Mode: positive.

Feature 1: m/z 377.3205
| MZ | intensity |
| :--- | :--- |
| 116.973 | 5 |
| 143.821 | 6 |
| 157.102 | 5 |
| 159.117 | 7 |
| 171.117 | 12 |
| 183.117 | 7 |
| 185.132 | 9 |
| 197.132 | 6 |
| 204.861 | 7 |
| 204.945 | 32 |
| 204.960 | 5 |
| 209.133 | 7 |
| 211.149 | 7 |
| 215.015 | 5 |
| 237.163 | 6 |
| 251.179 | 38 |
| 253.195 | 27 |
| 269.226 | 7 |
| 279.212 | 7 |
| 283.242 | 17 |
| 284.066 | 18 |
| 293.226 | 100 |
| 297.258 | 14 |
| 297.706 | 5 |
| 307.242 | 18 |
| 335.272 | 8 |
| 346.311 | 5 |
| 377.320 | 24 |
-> The ion is C28H41+. Retention 21.4 min.
Fragment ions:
- 157.102 C12H13+
- 159.117 C12H15+
- 171.117 C13H15+
- 183.117 C14H15+
- 185.132 C14H17+
- 197.132 C15H17+
- 209.133 C16H17+
- 211.149 C16H19+
- 237.163 C18H21+
- 251.179 C19H23+
- 253.195 C19H25+
- 269.226 C20H29+
- 279.212 C21H27+
- 283.242 C21H31+
- 293.226 C22H29+
- 297.258 C22H33+
- 307.242 C23H31+
- 335.272 C25H35+
- 377.320 C28H41+ (precursor)

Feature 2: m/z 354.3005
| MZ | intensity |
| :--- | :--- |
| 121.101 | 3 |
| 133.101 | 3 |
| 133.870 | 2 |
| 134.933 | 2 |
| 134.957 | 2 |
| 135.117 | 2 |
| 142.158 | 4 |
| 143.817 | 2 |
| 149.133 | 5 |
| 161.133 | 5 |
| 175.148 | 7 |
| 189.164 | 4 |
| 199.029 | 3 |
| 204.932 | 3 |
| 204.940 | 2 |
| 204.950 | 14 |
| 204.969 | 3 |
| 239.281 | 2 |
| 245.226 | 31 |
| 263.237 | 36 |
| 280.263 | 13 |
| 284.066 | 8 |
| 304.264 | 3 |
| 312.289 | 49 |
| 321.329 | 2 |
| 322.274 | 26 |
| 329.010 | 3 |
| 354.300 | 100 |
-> C21H40NO3+; most likely C21H39NO3 as [M+H]+. No structure assigned. Likely class: Fatty Acyls. Retention 25.6 min.
Fragment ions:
- 121.101 C9H13+
- 133.101 C10H13+
- 135.117 C10H15+
- 142.158 C9H20N+
- 149.133 C11H17+
- 161.133 C12H17+
- 175.148 C13H19+
- 189.164 C14H21+
- 245.226 C18H29+
- 263.237 C18H31O+
- 280.263 C18H34NO+
- 304.264 C20H34NO+
- 312.289 C19H38NO2+
- 322.274 C20H36NO2+
- 354.300 C21H40NO3+ (precursor)

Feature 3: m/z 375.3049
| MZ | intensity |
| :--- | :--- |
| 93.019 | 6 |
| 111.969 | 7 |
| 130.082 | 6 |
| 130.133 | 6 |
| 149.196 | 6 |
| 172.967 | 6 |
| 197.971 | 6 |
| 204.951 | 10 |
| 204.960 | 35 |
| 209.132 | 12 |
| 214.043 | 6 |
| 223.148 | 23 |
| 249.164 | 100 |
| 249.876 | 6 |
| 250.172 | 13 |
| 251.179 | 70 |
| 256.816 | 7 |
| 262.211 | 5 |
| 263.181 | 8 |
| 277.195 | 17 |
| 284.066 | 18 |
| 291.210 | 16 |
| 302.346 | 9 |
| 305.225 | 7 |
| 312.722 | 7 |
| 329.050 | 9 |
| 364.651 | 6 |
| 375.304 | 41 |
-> The ion is C28H39+. Retention 28.3 min.
Fragment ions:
- 209.132 C16H17+
- 223.148 C17H19+
- 249.164 C19H21+
- 250.172 C19H22+•
- 251.179 C19H23+
- 277.195 C21H25+
- 291.210 C22H27+
- 375.304 C28H39+ (precursor)

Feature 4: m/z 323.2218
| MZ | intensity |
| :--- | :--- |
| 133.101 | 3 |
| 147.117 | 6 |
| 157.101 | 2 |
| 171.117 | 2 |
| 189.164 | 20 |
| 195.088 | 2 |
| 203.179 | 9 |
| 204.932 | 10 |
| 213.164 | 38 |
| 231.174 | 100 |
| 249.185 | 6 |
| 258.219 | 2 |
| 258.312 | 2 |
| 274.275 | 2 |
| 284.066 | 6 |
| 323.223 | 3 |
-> The ion is C19H31O4+. Retention 9.1 min.
Fragment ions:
- 147.117 C11H15+
- 189.164 C14H21+
- 203.179 C15H23+
- 213.164 C16H21+
- 231.174 C16H23O+
- 249.185 C16H25O2+
- 323.223 C19H31O4+ (precursor)

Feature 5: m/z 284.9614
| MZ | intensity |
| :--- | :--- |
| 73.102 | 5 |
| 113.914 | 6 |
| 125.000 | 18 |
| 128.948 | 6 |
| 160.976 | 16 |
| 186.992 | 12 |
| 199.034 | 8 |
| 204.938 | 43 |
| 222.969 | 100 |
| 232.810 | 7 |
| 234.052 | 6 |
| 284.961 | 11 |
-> C6H13Cl3O4P+; most likely C6H12Cl3O4P as [M+H]+. No structure assigned. Retention 13.0 min.
Ranked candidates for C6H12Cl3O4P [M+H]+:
- Tris(2-chloroethyl) phosphate, O=P(OCCCl)(OCCCl)OCCCl, p=30%
- 2-[bis(2-chloroethoxy)phosphoryl]ethyl hypochlorite, O=P(CCOCl)(OCCCl)OCCCl, p=4%
- something else, p=66%
Fragment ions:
- 73.102 C5H13+
- 284.961 C6H13Cl3O4P+ (precursor)

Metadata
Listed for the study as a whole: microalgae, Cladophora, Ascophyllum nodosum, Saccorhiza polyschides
Instrument: LTQ Orbitrap
Study design: Comparative untargeted metabolomics of ethyl acetate extracts from seven seaweeds and many microalgal strains from a culture collection, to explore chemical diversity across algal groups. A second analysis compares strains within genera, including four Dunaliella tertiolecta strains from different environments.
Preparation in this study: Cultures with HP-20 resin, cells and resin extracted with ethyl acetate, dissolved in methanol at 1 mg/mL; ACE C18 column, water/acetonitrile with 0.1% formic acid gradient, LTQ Orbitrap, positive ESI, data-dependent MS/MS.
Sample: strain: CCAP 11-86B; material: microalgal culture extract; extract: ethyl acetate
Dataset: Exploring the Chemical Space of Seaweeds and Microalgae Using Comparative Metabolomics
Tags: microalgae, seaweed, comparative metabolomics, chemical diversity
